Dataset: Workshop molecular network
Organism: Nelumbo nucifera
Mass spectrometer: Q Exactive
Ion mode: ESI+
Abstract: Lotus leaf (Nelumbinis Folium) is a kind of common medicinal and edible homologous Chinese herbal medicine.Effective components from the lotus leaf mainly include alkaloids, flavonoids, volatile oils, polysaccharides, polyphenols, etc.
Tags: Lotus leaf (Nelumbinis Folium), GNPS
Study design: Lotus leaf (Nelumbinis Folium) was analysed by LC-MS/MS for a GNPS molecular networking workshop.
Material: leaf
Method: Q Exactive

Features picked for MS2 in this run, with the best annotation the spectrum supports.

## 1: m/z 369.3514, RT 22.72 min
57.071 0.27 C4H9+
81.070 0.50 C6H9+
83.086 0.30 C6H11+
95.086 0.72 C7H11+
109.101 0.60 C8H13+
121.101 0.31 C9H13+
123.117 0.33 C9H15+
133.101 0.28 C10H13+
135.117 0.71 C10H15+
147.117 1.00 C11H15+
149.132 0.35 C11H17+
161.132 0.90 C12H17+
175.148 0.38 C13H19+ loss of C14H26
369.351 0.60 precursor
Best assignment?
The ion is C27H45+. Confidence 1.00.

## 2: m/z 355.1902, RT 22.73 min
73.047 0.06
81.070 0.06 C6H9+
91.058 0.06
93.070 0.04 C7H9+
107.086 0.09 C8H11+
133.065 0.06 C9H9O+
157.065 0.64 C11H9O+ loss of C11H18O3
158.068 0.09
159.081 0.13 C11H11O+ loss of C11H16O3
199.075 0.07 C13H11O2+ loss of C9H16O2
253.158 1.00 C18H21O+ loss of C4H6O3
254.162 0.23
271.168 0.05
285.010 0.04
Which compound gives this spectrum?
C22H27O4+; most likely C22H26O4 as [M+H]+. No structure assigned. Confidence 0.99.
Chance of each structure for C22H26O4 [M+H]+: CC(=O)Oc1ccc2c(c1)CCC1C2=CCC2(C)C(OC(C)=O)CCC12, p=0.37; none of these, p=0.63

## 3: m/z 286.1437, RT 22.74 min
84.960 0.28
107.049 1.00 C7H7O+ loss of C10H13NO2
137.059 0.16 C8H9O2+ loss of C9H11NO
143.049 0.21 C10H7O+ loss of C7H13NO2
145.064 0.08 C10H9O+ loss of C7H11NO2
175.076 0.09 C11H11O2+ loss of C6H9NO
220.083 0.08
221.085 0.16
237.091 0.14 C16H13O2+ loss of CH7NO
253.113 0.17
269.117 0.60 C17H17O3+ loss of NH3
270.120 0.11
284.293 0.09
286.143 0.55 precursor
Best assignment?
The ion is C17H20NO3+. Confidence 1.00.

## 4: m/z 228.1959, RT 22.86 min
55.055 0.25 C4H7+ loss of C9H19NO2
67.055 0.36 C5H7+ loss of C8H19NO2
69.071 0.37 C5H9+ loss of C8H17NO2
81.070 0.47 C6H9+ loss of C7H17NO2
83.086 0.58 C6H11+ loss of C7H15NO2
84.960 0.35
91.054 0.21 C7H7+ loss of C6H19NO2
95.086 1.00 C7H11+ loss of C6H15NO2
97.101 0.36 C7H13+ loss of C6H13NO2
99.081 0.73 C6H11O+ loss of C7H15NO
109.101 0.67 C8H13+ loss of C5H13NO2
142.123 0.21
159.013 0.42
175.148 0.28 C13H19+ loss of 2 H2O + NH3
Annotation?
The ion is C13H26NO2+. Confidence 1.00.

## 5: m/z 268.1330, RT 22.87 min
84.960 0.15
95.086 0.05 C7H11+ loss of C10H7NO2
97.029 0.08 C5H5O2+ loss of C12H13N
98.976 0.08
110.975 0.06
191.085 0.14 C15H11+ loss of C2H7NO2
219.080 1.00 C16H11O+ loss of CH7NO
220.084 0.18
237.090 0.29 C16H13O2+ loss of CH5N
237.908 0.13
251.106 1.00 C17H15O2+ loss of NH3
252.109 0.22
253.880 0.15
268.132 0.10 precursor
What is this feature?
The ion is C17H18NO2+. Confidence 1.00.

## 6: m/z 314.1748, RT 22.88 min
84.960 0.07
102.092 0.20
107.049 0.81 C7H7O+
121.065 0.07 C8H9O+ loss of C11H15NO2
145.065 0.16 C10H9O+ loss of C9H15NO2
151.075 0.18 C9H11O2+ loss of C10H13NO
157.065 0.11
189.091 0.29 C12H13O2+ loss of C7H11NO
252.113 0.09
253.158 0.08
271.132 0.14 C17H19O3+ loss of C2H5N
283.132 1.00 C18H19O3+ loss of CH5N
284.136 0.21
314.174 1.00 precursor
Which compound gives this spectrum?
Tentative: Armepavine (C19H23NO3, [M+H]+), COc1cc2c(cc1OC)C(Cc1ccc(O)cc1)N(C)CC2, or a close isomer.

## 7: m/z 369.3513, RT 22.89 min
81.070 0.51 C6H9+
83.086 0.36 C6H11+
95.086 0.63 C7H11+
97.102 0.23 C7H13+
109.101 0.62 C8H13+
121.101 0.24 C9H13+
123.117 0.28 C9H15+
135.117 0.59 C10H15+
147.117 1.00 C11H15+
149.132 0.32 C11H17+
161.132 0.93 C12H17+
175.148 0.32 C13H19+ loss of C14H26
215.179 0.23 C16H23+ loss of C11H22
369.351 0.63 precursor
Annotation?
The ion is C27H45+. Likely class: Steroids and steroid derivatives. Confidence 1.00.

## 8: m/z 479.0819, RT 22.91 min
71.013 0.02
73.029 0.03
85.029 0.10 C4H5O2+
103.039 0.01
113.023 0.07 C5H5O3+
131.034 0.03
141.018 0.03
159.028 0.02
303.049 1.00 C15H11O7+ loss of C6H8O6
304.053 0.18
305.055 0.01
What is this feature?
Quercetin-3-O-glucuronide, O=C(O)C1OC(Oc2c(-c3ccc(O)c(O)c3)oc3cc(O)cc(O)c3c2=O)C(O)C(O)C1O or a close isomer (C21H18O13, [M+H]+). Likely class: Flavonoids. Confidence 0.92.
Chance of each structure for C21H18O13 [M+H]+: Quercetin-3-O-glucuronide, O=C(O)C1OC(Oc2c(-c3ccc(O)c(O)c3)oc3cc(O)cc(O)c3c2=O)C(O)C(O)C1O, p=0.43; none of these, p=0.57

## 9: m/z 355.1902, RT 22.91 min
73.047 0.06
81.070 0.07 C6H9+
91.058 0.04
93.070 0.04
107.086 0.09 C8H11+
133.065 0.04 C9H9O+
157.065 0.61 C11H9O+ loss of C11H18O3
158.068 0.08
159.080 0.12 C11H11O+ loss of C11H16O3
199.075 0.08 C13H11O2+ loss of C9H16O2
253.158 1.00 C18H21O+ loss of C4H6O3
254.161 0.20
285.009 0.05
295.168 0.04
Best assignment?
C22H27O4+; most likely C22H26O4 as [M+H]+. No structure assigned. Likely class: Steroids and steroid derivatives. Confidence 0.99.
Chance of each structure for C22H26O4 [M+H]+: CC(=O)Oc1ccc2c(c1)CCC1C2=CCC2(C)C(OC(C)=O)CCC12, p=0.37; none of these, p=0.63

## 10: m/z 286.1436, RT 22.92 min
84.960 0.21
107.049 1.00 C7H7O+ loss of C10H13NO2
137.059 0.20 C8H9O2+ loss of C9H11NO
143.049 0.23 C10H7O+ loss of C7H13NO2
145.065 0.11 C10H9O+ loss of C7H11NO2
175.075 0.18 C11H11O2+ loss of C6H9NO
178.086 0.07 C10H12NO2+ loss of C7H8O
221.087 0.15
237.091 0.11 C16H13O2+ loss of CH7NO
253.113 0.17
269.117 0.63 C17H17O3+ loss of NH3
270.121 0.12
284.293 0.12
286.143 0.50 precursor
Identity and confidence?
[M+H]+ of C17H19NO3. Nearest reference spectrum Coclaurine, c1cc(CC2NCCc3cc(OC)c(O)cc32)ccc1O; the fit is partial, so an isomer is as likely. (Isoquinolines and derivatives)

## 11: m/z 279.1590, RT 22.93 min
57.071 0.17 C4H9+
84.960 0.07
149.023 1.00 C8H5O3+ loss of C8H18O
150.026 0.09
208.883 0.04
226.893 0.07
230.890 0.04
232.927 0.03
235.169 0.03
236.878 0.06
237.907 0.03
238.951 0.03
248.900 0.12
254.888 0.03
Which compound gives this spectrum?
The ion is C16H23O4+. Confidence 1.00.
Chance of each structure for C16H22O4 [M+H]+: Octyl hydrogen phthalate, CCCCCCCCOC(=O)c1ccccc1C(=O)O, p=0.11; Diisobutyl phthalate, CC(C)COC(=O)c1ccccc1C(=O)OCC(C)C, p=0.08; MEHP, CCCCC(CC)COC(=O)c1ccccc1C(=O)O, p=0.06; Dibutyl phthalate, CCCCOC(=O)c1ccccc1C(=O)OCCCC, p=0.05; none of these, p=0.70

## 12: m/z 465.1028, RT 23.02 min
61.029 0.02
69.034 0.02
85.029 0.12 C4H5O2+
91.039 0.03
97.029 0.04
99.044 0.01
109.028 0.01
127.039 0.03
145.050 0.02
303.049 1.00 C15H11O7+ loss of C6H10O5
304.053 0.19
305.056 0.01
What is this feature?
The ion is C21H21O12+. Likely class: Flavonoids. Confidence 1.00.
